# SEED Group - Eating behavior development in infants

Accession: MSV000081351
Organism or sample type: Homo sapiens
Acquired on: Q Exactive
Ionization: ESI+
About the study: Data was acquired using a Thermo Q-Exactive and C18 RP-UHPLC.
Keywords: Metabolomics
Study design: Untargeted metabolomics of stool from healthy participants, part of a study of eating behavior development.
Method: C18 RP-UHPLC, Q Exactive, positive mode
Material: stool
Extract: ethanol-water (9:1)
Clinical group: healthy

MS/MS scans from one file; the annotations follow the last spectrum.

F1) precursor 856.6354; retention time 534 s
'57.0703': 8 C4H9+
'71.0857': 3
'89.0597': 4 C4H9O2+
'95.0855': 4
'171.1379': 93 C10H19O2+
'172.1412': 3
'199.1692': 100 C12H23O2+
'200.1726': 5
'227.2006': 95 C14H27O2+
'228.2040': 5
'255.2317': 80 C16H31O2+
'256.2350': 5
F2) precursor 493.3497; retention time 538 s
'57.0704': 3 C4H9+
'61.0581': 2
'67.0547': 6 C5H7+
'69.0702': 6 C5H9+
'81.0701': 17 C6H9+
'83.0857': 6 C6H11+
'91.9283': 6
'95.0854': 18 C7H11+
'97.1015': 6 C7H13+
'109.1013': 11 C8H13+
'123.1168': 6 C9H15+
'137.1319': 3 C10H17+
'150.8698': 3
'175.1490': 3 C13H19+
'368.1993': 3
'396.2124': 3
'433.3300': 41 C25H46NaO4+ loss of C2H4O2
'493.3506': 100 precursor
F3) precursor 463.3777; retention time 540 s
'57.0704': 43 C4H9+
'69.0702': 17 C5H9+
'71.0858': 41 C5H11+
'81.0700': 13 C6H9+
'83.0856': 17 C6H11+
'85.1012': 29 C6H13+
'89.0597': 44
'95.0855': 15 C7H11+
'97.1012': 16 C7H13+
'127.0753': 67 C7H11O2+
'133.0859': 16
'139.0753': 100 C8H11O2+
'177.0909': 17 C11H13O2+
'319.2992': 14 C22H39O+ loss of C7H12O3
'347.3312': 22 C24H43O+ loss of C5H8O3
'417.3727': 17 C28H49O2+ loss of CH2O2
'445.3676': 45 C29H49O3+ loss of H2O
'463.3773': 37 precursor
F4) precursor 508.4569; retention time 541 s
'57.0703': 21 C4H9+
'69.0702': 3
'71.0858': 23 C5H11+
'73.0651': 5 C4H9O+
'83.0856': 4
'85.1013': 18 C6H13+
'89.0597': 100
'97.1012': 6 C7H13+
'107.0703': 3
'133.0859': 55
'151.0964': 5 C6H15O4+
'177.1122': 9
'239.1488': 17 C10H23O6+
'447.3465': 3
'491.4305': 12 C28H59O6+ loss of NH3
F5) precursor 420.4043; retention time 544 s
'57.0703': 17 C4H9+
'71.0858': 20 C5H11+
'85.1013': 14 C6H13+
'89.0597': 100
'97.1012': 4
'107.0703': 7 C4H11O3+
'133.0859': 25
'151.0965': 58 C6H15O4+
'403.3783': 7 C24H51O4+ loss of NH3
F6) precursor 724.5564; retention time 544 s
'57.0703': 6 C4H9+
'143.1066': 9 C8H15O2+
'171.1380': 100 C10H19O2+
'172.1411': 4
'199.1692': 24 C12H23O2+
'227.2005': 24 C14H27O2+
'255.2317': 94 C16H31O2+
'256.2350': 5
'283.2635': 10 C18H35O2+
'311.2935': 7 C20H39O2+
F7) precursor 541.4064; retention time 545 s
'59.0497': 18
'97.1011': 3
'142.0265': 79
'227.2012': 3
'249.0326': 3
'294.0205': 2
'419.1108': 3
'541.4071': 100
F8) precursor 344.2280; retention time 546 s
'89.0597': 100 C4H9O2+
'133.0859': 57
'177.1118': 15 C8H17O4+ loss of C6H17NO4
'327.2008': 25 C14H31O8+ loss of NH3
F9) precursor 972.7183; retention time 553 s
'57.0703': 3
'89.0598': 4
'171.1380': 16 C10H19O2+
'199.1692': 26 C12H23O2+
'227.2007': 100 C14H27O2+
'228.2038': 5
'255.2317': 25 C16H31O2+
'283.2627': 14 C18H35O2+
F10) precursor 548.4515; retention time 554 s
'57.0703': 4
'165.0907': 5 C10H13O2+
'166.0947': 4
'171.1379': 82 C10H19O2+
'199.1691': 14 C12H23O2+
'227.2010': 13 C14H27O2+
'255.2318': 100 C16H31O2+
'256.2352': 5
F11) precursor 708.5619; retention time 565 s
'171.1379': 8 C10H19O2+
'199.1691': 14 C12H23O2+
'227.2006': 100 C14H27O2+
'228.2038': 6
'255.2316': 13 C16H31O2+
'283.2625': 7 C18H35O2+
F12) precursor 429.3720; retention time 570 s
'57.0704': 10 C4H9+
'71.0858': 10 C5H11+
'85.1014': 8 C6H13+
'95.0859': 3
'149.0963': 10 C10H13O+
'163.1117': 16 C11H15O+
'165.0911': 100 C10H13O2+
'166.0936': 3
'175.1124': 4
'177.0912': 11 C11H13O2+
'187.1125': 3
'191.1069': 9 C12H15O2+
'201.1277': 3
'205.1227': 8 C13H17O2+
'219.1376': 3
'372.3646': 3
'401.3405': 3
'429.3734': 30 precursor

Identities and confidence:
F1 (856.6354): Ion C44H90NO14+, likely [M+NH4]+ of C44H86O14; structure open.
Candidates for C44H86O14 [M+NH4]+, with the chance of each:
  CCCCCCCCCCCC(=O)OCCOCCOCCOCCOCCOCCOCCOCCOCCOCCOCCOC(=O)CCCCCCCCC 0.25
  CCCCCCCCCCCCCC(=O)OCCOCCOCCOCCOCCOCCOCCOCCOCCOCCOCCOC(=O)CCCCCCC (in silico) 0.16
  not listed 0.59
F2 (493.3497): Ion C27H50NaO6+, likely [M+Na]+ of C27H50O6; structure open.
F3 (463.3777): Composition C29H51O4+; not identified further.
Candidates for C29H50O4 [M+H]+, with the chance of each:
  CC1=C(C)C(=O)C2(CCC(C)(O)CCCC(C)CCCC(C)CCCC(C)C)OC2(C)C1=O 0.13
  Alpha-Tocospiro A, CC(=O)C1(O)C(C)=C(C)C(=O)C12CCC(C)(CCCC(C)CCCC(C)CCCC(C)C)O2 0.13
  CC1=C(CCC(C)(O)CCCC(C)CCCC(C)CCCC(C)C)C(=O)C2(C)OC2(C)C1=O 0.10
  CC1=C2CCC(C)(CCCC(C)CCCC(C)CCCC(C)C)OC23OC3(C)C(C)(O)C1=O 0.08
  CC1=C(C)C(=O)C2(C)OC(C)(CCCC(C)CCCC(C)CCCC(C)C)CCC2(O)C1=O 0.07
  not listed 0.49
F4 (508.4569): Ion C28H62NO6+, likely [M+NH4]+ of C28H58O6; structure open. Likely class: Organooxygen compounds.
Candidates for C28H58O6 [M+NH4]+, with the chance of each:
  2-[2-[2-[2-(2-octadecoxyethoxy)ethoxy]ethoxy]ethoxy]ethanol, CCCCCCCCCCCCCCCCCCOCCOCCOCCOCCOCCO 0.49
  not listed 0.51
F5 (420.4043): Ion C24H54NO4+, likely [M+NH4]+ of C24H50O4; structure open. Likely class: Organooxygen compounds.
Candidates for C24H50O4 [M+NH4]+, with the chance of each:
  2-[2-(2-octadecoxyethoxy)ethoxy]ethanol, CCCCCCCCCCCCCCCCCCOCCOCCOCCO 0.46
  CC(C)CCCCCCCCCCCCCCCOCCOCCOCCO (in silico) 0.06
  not listed 0.48
F6 (724.5564): Ion C38H78NO11+, likely [M+NH4]+ of C38H74O11; structure open.
Candidates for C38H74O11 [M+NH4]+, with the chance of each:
  CCCCCCCCCCCCCC(=O)OCCOCCOCCOCCOCCOCCOCCOCCOC(=O)CCCCCCC (in silico) 0.15
  CCCCCCCCCCCCCC(=O)OCCOCCOCCOCCOCCOCCOCCOCCOC(=O)C(CC)CCCC (in silico) 0.04
  CCCCCCCCCCCC(=O)OCCOCCOCCOCCOCCOCCOCCOCCOC(=O)CCCCCCCCC 0.03
  not listed 0.78
F7 (541.4064): No annotation.
F8 (344.2280): [M+NH4]+ of C14H30O8: heptaethylene glycol, OCCOCCOCCOCCOCCOCCOCCO. Likely class: Organooxygen compounds.
Candidates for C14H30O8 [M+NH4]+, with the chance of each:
  heptaethylene glycol, OCCOCCOCCOCCOCCOCCOCCO 0.96
  not listed 0.04
F9 (972.7183): Ion C50H102NO16+, likely [M+NH4]+ of C50H98O16; structure open.
Candidates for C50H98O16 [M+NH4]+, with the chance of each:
  CCCCCCCCCCCC(=O)OCCOCCOCCOCCOCCOCCOCCOCCOCCOCCOCCOCCOCCOC(=O)CCCCCCCCCCC 0.30
  CCCCCCCCCCCCCC(=O)OCCOCCOCCOCCOCCOCCOCCOCCOCCOCCOCCOCCOCCOC(=O)CCCCCCCCC (in silico) 0.08
  not listed 0.62
F10 (548.4515): Ion C30H62NO7+, likely [M+NH4]+ of C30H58O7; structure open.
Candidates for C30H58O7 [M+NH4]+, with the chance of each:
  CCCCCCCCCCCCCC(=O)OCCOCCOCCOCCOC(=O)CCCCCCC (in silico) 0.20
  not listed 0.80
F11 (708.5619): Ion C38H78NO10+, likely [M+NH4]+ of C38H74O10; structure open. Likely class: Glycerolipids.
Candidates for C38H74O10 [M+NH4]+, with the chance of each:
  CCCCCCCCCCCC(=O)OCCOCCOCCOCCOCCOCCOCCOC(=O)CCCCCCCCCCC 0.48
  not listed 0.52
F12 (429.3720): Composition C29H49O2+; not identified further.
Candidates, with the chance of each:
  Cc1c(C)c2c(c(C)c1O)C=CC(C)(CCCC(C)CCCC(C)CCCC(C)C)O2 as [M+H]+ 0.12
  Tocopherylquinone, CC1=C(C)C(=O)C(CCC(C)(O)CCCC(C)CCCC(C)CCCC(C)C)=C(C)C1=O as [M+H-H2O]+ 0.09
  Cc1c(C)c2c(c(C)c1O)CCC(C)(CCCC(C)CCCC(C)CCCC(C)(C)O)O2 as [M+H-H2O]+ 0.04
  13-hydroxy-alpha-tocopherol, Cc1c(C)c2c(c(C)c1O)CCC(C)(CCCC(C)CCCC(C)CCCC(C)CO)O2 as [M+H-H2O]+ 0.03
  not listed 0.72
